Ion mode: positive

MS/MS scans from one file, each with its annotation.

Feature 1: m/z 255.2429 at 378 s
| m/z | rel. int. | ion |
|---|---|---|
| 130.159 | 999 | C8H20N+ |
| 255.243 | 946 | precursor |
| 156.138 | 156 | C9H18NO+ (loss of C6H13N) |
| 57.070 | 97 | C4H9+ |
What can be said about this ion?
Ion C15H31N2O+, likely [M+H]+ of C15H30N2O; structure open.
Possible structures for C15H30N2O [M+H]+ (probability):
  1,1-dibutyl-3-cyclohexylurea, CCCCN(CCCC)C(=O)NC1CCCCC1 32%
  3-cyclohexyl-1,1-bis(2-methylpropyl)urea, CC(C)CN(CC(C)C)C(=O)NC1CCCCC1 17%
  not listed 51%

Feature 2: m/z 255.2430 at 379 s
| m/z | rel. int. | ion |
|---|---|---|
| 130.159 | 999 | C8H20N+ |
| 255.243 | 900 | precursor |
| 156.138 | 143 | C9H18NO+ (loss of C6H13N) |
| 57.070 | 116 | C4H9+ |
| 74.096 | 50 | C4H12N+ |
What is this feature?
Ion C15H31N2O+, likely [M+H]+ of C15H30N2O; structure open. Class: Organic carbonic acids and derivatives.
Possible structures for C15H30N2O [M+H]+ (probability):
  1,1-dibutyl-3-cyclohexylurea, CCCCN(CCCC)C(=O)NC1CCCCC1 32%
  3-cyclohexyl-1,1-bis(2-methylpropyl)urea, CC(C)CN(CC(C)C)C(=O)NC1CCCCC1 17%
  not listed 51%

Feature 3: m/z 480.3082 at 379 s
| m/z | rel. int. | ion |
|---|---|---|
| 339.289 | 999 | C21H39O3+ |
| 480.310 | 678 | precursor |
| 462.298 | 269 | C23H45NO6P+ (loss of H2O) |
| 62.060 | 207 | C2H8NO+ |
| 88.039 | 138 | C3H6NO2+ |
Best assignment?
Ion C23H47NO7P+, likely [M+H]+ of C23H46NO7P; structure open. Class: Glycerophospholipids.

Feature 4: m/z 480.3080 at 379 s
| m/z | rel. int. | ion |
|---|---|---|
| 339.289 | 999 | C21H39O3+ |
| 480.309 | 666 | precursor |
| 462.298 | 266 | C23H45NO6P+ (loss of H2O) |
| 62.060 | 214 | C2H8NO+ |
| 88.039 | 144 | C3H6NO2+ |
Which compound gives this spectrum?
Ion C23H47NO7P+, likely [M+H]+ of C23H46NO7P; structure open. Class: Glycerophospholipids.

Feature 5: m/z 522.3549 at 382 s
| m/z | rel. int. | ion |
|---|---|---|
| 522.355 | 999 | precursor |
| 184.073 | 641 | C5H15NO4P+ |
| 104.107 | 516 | C5H14NO+ |
| 86.096 | 132 | C5H12N+ |
| 504.344 | 79 | C26H51NO6P+ (loss of H2O) |
| 125.000 | 46 | C2H6O4P+ |
| 60.081 | 44 | C3H10N+ |
Identity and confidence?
Lipid: LPC 18:1 (C26H52NO7P, [M+H]+).

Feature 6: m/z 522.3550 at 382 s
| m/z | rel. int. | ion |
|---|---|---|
| 522.355 | 999 | precursor |
| 184.073 | 637 | C5H15NO4P+ |
| 104.107 | 527 | C5H14NO+ |
| 86.096 | 134 | C5H12N+ |
| 504.344 | 80 | C26H51NO6P+ (loss of H2O) |
| 125.000 | 53 | C2H6O4P+ |
| 60.081 | 46 | C3H10N+ |
Identity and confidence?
lysophosphatidylcholine; LPC 18:1; C26H52NO7P; [M+H]+. Double-bond position and branching are not determined.

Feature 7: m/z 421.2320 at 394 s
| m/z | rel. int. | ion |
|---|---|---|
| 421.232 | 999 | precursor |
| 146.982 | 73 | C2H5NaO4P+ |
| 321.143 | 56 | C12H27NaO6P+ |
| 221.055 | 28 | C6H15NaO5P+ |
Which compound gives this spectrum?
Ion C18H39NaO7P+, likely [M+Na]+ of C18H39O7P; structure open.
Possible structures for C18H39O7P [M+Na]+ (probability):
  Tri(butoxyethyl)phosphate, CCCCOCCOP(=O)(OCCOCCCC)OCCOCCCC 17%
  not listed 83%

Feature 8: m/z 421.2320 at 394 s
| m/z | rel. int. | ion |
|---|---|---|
| 421.232 | 999 | precursor |
| 321.144 | 62 | C12H27NaO6P+ |
| 146.982 | 59 | C2H5NaO4P+ |
| 221.055 | 23 | C6H15NaO5P+ |
What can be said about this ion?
Ion C18H39NaO7P+, likely [M+Na]+ of C18H39O7P; structure open. Class: Organic phosphoric acids and derivatives.
Possible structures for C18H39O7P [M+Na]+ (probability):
  Tri(butoxyethyl)phosphate, CCCCOCCOP(=O)(OCCOCCCC)OCCOCCCC 17%
  not listed 83%

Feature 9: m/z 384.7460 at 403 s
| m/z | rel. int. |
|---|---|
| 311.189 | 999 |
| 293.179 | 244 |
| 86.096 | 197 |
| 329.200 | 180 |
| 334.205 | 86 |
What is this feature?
Unknown.

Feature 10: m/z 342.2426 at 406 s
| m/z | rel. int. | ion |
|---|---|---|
| 150.055 | 999 | C8H8NO2+ |
| 342.243 | 739 | precursor |
| 81.070 | 59 | C6H9+ |
| 190.086 | 53 | C11H12NO2+ |
| 69.070 | 41 | C5H9+ |
| 274.180 | 38 |  |
| 137.133 | 30 |  |
| 95.086 | 25 |  |
Identity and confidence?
The ion is C22H32NO2+.

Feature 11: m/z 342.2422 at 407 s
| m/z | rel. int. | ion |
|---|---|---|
| 150.055 | 999 | C8H8NO2+ |
| 342.242 | 703 | precursor |
| 190.086 | 58 | C11H12NO2+ |
| 81.070 | 53 | C6H9+ |
| 69.070 | 40 | C5H9+ |
| 274.180 | 36 |  |
| 137.132 | 31 |  |
| 95.086 | 25 |  |
Identity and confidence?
The ion is C22H32NO2+.

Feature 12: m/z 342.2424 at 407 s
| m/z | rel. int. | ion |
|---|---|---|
| 150.055 | 999 | C8H8NO2+ |
| 342.242 | 661 | precursor |
| 190.086 | 57 | C11H12NO2+ |
| 81.070 | 54 | C6H9+ |
| 69.070 | 46 | C5H9+ |
What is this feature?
Ion C22H32NO2+, likely [M+H]+ of C22H31NO2; structure open.
Possible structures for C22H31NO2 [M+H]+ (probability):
  CC(C)=CCCC(C)=CCCC(C)=CCc1cc(C(=O)O)ccc1N (in silico) 14%
  not listed 86%

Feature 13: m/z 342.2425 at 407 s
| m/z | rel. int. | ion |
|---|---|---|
| 150.055 | 999 | C8H8NO2+ |
| 342.242 | 713 | precursor |
| 190.086 | 53 | C11H12NO2+ |
| 81.070 | 51 | C6H9+ |
| 69.070 | 46 | C5H9+ |
| 274.180 | 34 |  |
| 137.132 | 31 |  |
What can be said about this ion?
The ion is C22H32NO2+.

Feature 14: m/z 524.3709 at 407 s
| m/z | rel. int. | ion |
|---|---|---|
| 524.371 | 999 | precursor |
| 184.073 | 630 | C5H15NO4P+ |
| 104.107 | 547 | C5H14NO+ |
| 86.096 | 138 | C5H12N+ |
| 506.361 | 89 | C26H53NO6P+ (loss of H2O) |
| 125.000 | 52 | C2H6O4P+ |
| 60.081 | 43 | C3H10N+ |
What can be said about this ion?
Fragments are those of a lysophosphatidylcholine. Mass fits LPC 18:0, C26H54NO7P, as [M+H]+.

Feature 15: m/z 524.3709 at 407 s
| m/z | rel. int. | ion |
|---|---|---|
| 524.371 | 999 | precursor |
| 184.073 | 671 | C5H15NO4P+ |
| 104.107 | 570 | C5H14NO+ |
| 86.096 | 135 | C5H12N+ |
| 506.360 | 90 | C26H53NO6P+ (loss of H2O) |
| 125.000 | 55 | C2H6O4P+ |
| 60.081 | 46 | C3H10N+ |
What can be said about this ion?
LPC 18:0, C26H54NO7P, [M+H]+; lysophosphatidylcholine by its class-specific fragments.

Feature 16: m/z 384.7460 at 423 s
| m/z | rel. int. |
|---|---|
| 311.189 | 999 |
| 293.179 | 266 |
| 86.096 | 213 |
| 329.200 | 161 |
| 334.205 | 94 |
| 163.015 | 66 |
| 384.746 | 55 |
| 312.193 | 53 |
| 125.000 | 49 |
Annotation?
Unknown.

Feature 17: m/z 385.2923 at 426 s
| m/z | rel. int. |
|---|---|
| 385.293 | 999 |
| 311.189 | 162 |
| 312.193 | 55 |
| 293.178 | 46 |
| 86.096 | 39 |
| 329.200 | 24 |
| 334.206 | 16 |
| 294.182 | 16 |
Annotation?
Unknown.

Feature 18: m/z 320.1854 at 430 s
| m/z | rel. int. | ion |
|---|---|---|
| 302.175 | 999 | C18H24NO3+ (loss of H2O) |
| 72.044 | 483 | C3H6NO+ |
| 284.164 | 439 | C18H22NO2+ (loss of 2 H2O) |
| 274.180 | 239 | C17H24NO2+ (loss of CH2O2) |
| 154.086 | 216 | C8H12NO2+ |
| 147.080 | 125 | C10H11O+ |
| 256.170 | 113 | C17H22NO+ (loss of CH2O2 + H2O) |
| 183.117 | 110 | C14H15+ |
| 211.112 | 98 | C15H15O+ |
Which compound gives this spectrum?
The ion is C18H26NO4+.

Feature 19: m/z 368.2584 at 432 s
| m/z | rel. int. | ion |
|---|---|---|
| 368.258 | 999 | precursor |
| 81.070 | 152 | C6H9+ |
| 190.086 | 148 | C11H12NO2+ |
| 178.086 | 148 | C10H12NO2+ |
| 232.133 | 143 | C14H18NO2+ |
| 162.055 | 112 | C9H8NO2+ |
| 150.055 | 94 | C8H8NO2+ |
| 69.070 | 87 | C5H9+ |
| 218.117 | 78 | C13H16NO2+ |
What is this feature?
The ion is C24H34NO2+.

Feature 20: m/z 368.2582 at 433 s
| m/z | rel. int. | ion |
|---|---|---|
| 368.258 | 999 | precursor |
| 178.086 | 164 | C10H12NO2+ |
| 190.086 | 157 | C11H12NO2+ |
| 81.070 | 125 | C6H9+ |
| 162.055 | 109 | C9H8NO2+ |
| 232.133 | 104 | C14H18NO2+ |
| 69.070 | 88 | C5H9+ |
| 150.055 | 85 | C8H8NO2+ |
| 218.118 | 77 | C13H16NO2+ |
| 176.071 | 55 | C10H10NO2+ |
| 95.085 | 48 | C7H11+ |
| 118.065 | 37 | C8H8N+ |
| 188.071 | 35 | C11H10NO2+ |
| 109.101 | 34 | C8H13+ |
| 300.196 | 34 | C19H26NO2+ (loss of C5H8) |
| 244.133 | 32 | C15H18NO2+ |
What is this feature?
The ion is C24H34NO2+.

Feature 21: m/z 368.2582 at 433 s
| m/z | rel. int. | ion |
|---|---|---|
| 368.258 | 999 | precursor |
| 232.133 | 141 | C14H18NO2+ |
| 81.070 | 129 | C6H9+ |
| 190.086 | 128 | C11H12NO2+ |
| 178.086 | 126 | C10H12NO2+ |
| 162.055 | 106 | C9H8NO2+ |
What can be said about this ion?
The ion is C24H34NO2+.

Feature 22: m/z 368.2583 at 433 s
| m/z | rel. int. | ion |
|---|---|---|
| 368.258 | 999 | precursor |
| 178.086 | 156 | C10H12NO2+ |
| 190.086 | 154 | C11H12NO2+ |
| 81.070 | 118 | C6H9+ |
| 162.055 | 100 | C9H8NO2+ |
| 232.133 | 100 | C14H18NO2+ |
| 150.055 | 92 | C8H8NO2+ |
| 69.070 | 88 | C5H9+ |
| 218.118 | 75 | C13H16NO2+ |
| 176.071 | 54 | C10H10NO2+ |
| 95.086 | 47 | C7H11+ |
| 118.065 | 35 | C8H8N+ |
| 109.101 | 35 | C8H13+ |
| 244.133 | 33 | C15H18NO2+ |
| 300.196 | 33 | C19H26NO2+ (loss of C5H8) |
What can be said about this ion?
The ion is C24H34NO2+.

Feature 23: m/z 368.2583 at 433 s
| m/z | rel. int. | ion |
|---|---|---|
| 368.258 | 999 | precursor |
| 232.133 | 150 | C14H18NO2+ |
| 178.086 | 141 | C10H12NO2+ |
| 190.086 | 137 | C11H12NO2+ |
| 81.070 | 132 | C6H9+ |
| 162.055 | 106 | C9H8NO2+ |
| 150.055 | 90 | C8H8NO2+ |
| 69.070 | 89 | C5H9+ |
| 218.118 | 66 | C13H16NO2+ |
What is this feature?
The ion is C24H34NO2+.

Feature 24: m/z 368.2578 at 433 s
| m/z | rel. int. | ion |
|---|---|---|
| 368.258 | 999 | precursor |
| 178.086 | 165 | C10H12NO2+ |
| 190.086 | 153 | C11H12NO2+ |
| 81.070 | 124 | C6H9+ |
| 162.055 | 112 | C9H8NO2+ |
| 232.133 | 111 | C14H18NO2+ |
| 69.070 | 95 | C5H9+ |
| 150.055 | 94 | C8H8NO2+ |
| 218.117 | 77 | C13H16NO2+ |
| 176.070 | 60 | C10H10NO2+ |
| 95.085 | 50 | C7H11+ |
Best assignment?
The ion is C24H34NO2+.

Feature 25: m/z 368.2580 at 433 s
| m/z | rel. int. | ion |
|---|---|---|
| 368.258 | 999 | precursor |
| 178.086 | 150 | C10H12NO2+ |
| 190.086 | 142 | C11H12NO2+ |
| 81.070 | 113 | C6H9+ |
| 162.055 | 99 | C9H8NO2+ |
| 232.133 | 95 | C14H18NO2+ |
| 69.070 | 85 | C5H9+ |
| 150.055 | 85 | C8H8NO2+ |
| 218.118 | 65 | C13H16NO2+ |
| 176.071 | 50 | C10H10NO2+ |
| 95.086 | 46 | C7H11+ |
| 118.065 | 37 | C8H8N+ |
| 300.196 | 35 | C19H26NO2+ (loss of C5H8) |
| 188.070 | 35 | C11H10NO2+ |
What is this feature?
The ion is C24H34NO2+.

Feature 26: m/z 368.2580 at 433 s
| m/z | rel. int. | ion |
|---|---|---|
| 368.258 | 999 | precursor |
| 232.133 | 142 | C14H18NO2+ |
| 178.086 | 136 | C10H12NO2+ |
| 81.070 | 134 | C6H9+ |
| 190.086 | 133 | C11H12NO2+ |
Which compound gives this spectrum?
The ion is C24H34NO2+.

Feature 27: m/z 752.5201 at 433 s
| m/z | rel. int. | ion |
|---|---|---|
| 752.520 | 999 | precursor |
| 146.982 | 343 | C2H5NaO4P+ |
| 693.446 | 267 | C37H67NaO8P+ (loss of C3H9N) |
| 569.454 | 246 |  |
| 86.096 | 198 | C5H12N+ |
| 81.070 | 49 | C6H9+ |
| 547.472 | 48 | C35H63O4+ |
| 69.070 | 46 | C5H9+ |
| 95.086 | 39 | C7H11+ |
| 67.054 | 35 | C5H7+ |
| 83.086 | 31 | C6H11+ |
| 121.101 | 29 | C9H13+ |
| 97.101 | 23 | C7H13+ |
| 71.073 | 22 |  |
| 135.117 | 22 | C10H15+ |
| 93.070 | 19 | C7H9+ |
| 109.101 | 14 | C8H13+ |
| 107.085 | 13 |  |
Best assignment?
Ion C40H76NNaO8P+, likely [M+Na]+ of C40H76NO8P; structure open. Class: Glycerophospholipids.

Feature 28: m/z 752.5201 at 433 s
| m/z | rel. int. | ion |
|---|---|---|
| 752.520 | 999 | precursor |
| 146.982 | 395 | C2H5NaO4P+ |
| 569.454 | 276 |  |
| 693.446 | 256 | C37H67NaO8P+ (loss of C3H9N) |
| 86.096 | 223 | C5H12N+ |
| 81.070 | 54 | C6H9+ |
| 547.472 | 54 | C35H63O4+ |
| 69.070 | 53 | C5H9+ |
| 95.086 | 45 | C7H11+ |
| 67.054 | 37 | C5H7+ |
| 83.086 | 37 | C6H11+ |
| 121.101 | 32 | C9H13+ |
| 71.073 | 26 |  |
| 97.101 | 25 | C7H13+ |
| 135.117 | 23 | C10H15+ |
| 93.070 | 21 | C7H9+ |
| 109.101 | 18 | C8H13+ |
| 55.055 | 16 | C4H7+ |
What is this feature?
Ion C40H76NNaO8P+, likely [M+Na]+ of C40H76NO8P; structure open. Class: Glycerophospholipids.

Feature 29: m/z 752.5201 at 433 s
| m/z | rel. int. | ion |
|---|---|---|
| 752.520 | 999 | precursor |
| 146.982 | 301 | C2H5NaO4P+ |
| 693.447 | 262 | C37H67NaO8P+ (loss of C3H9N) |
| 569.454 | 253 |  |
| 86.096 | 180 | C5H12N+ |
| 547.471 | 48 |  |
| 81.070 | 44 | C6H9+ |
| 69.070 | 38 | C5H9+ |
Best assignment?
Ion C40H76NNaO8P+, likely [M+Na]+ of C40H76NO8P; structure open. Class: Glycerophospholipids.
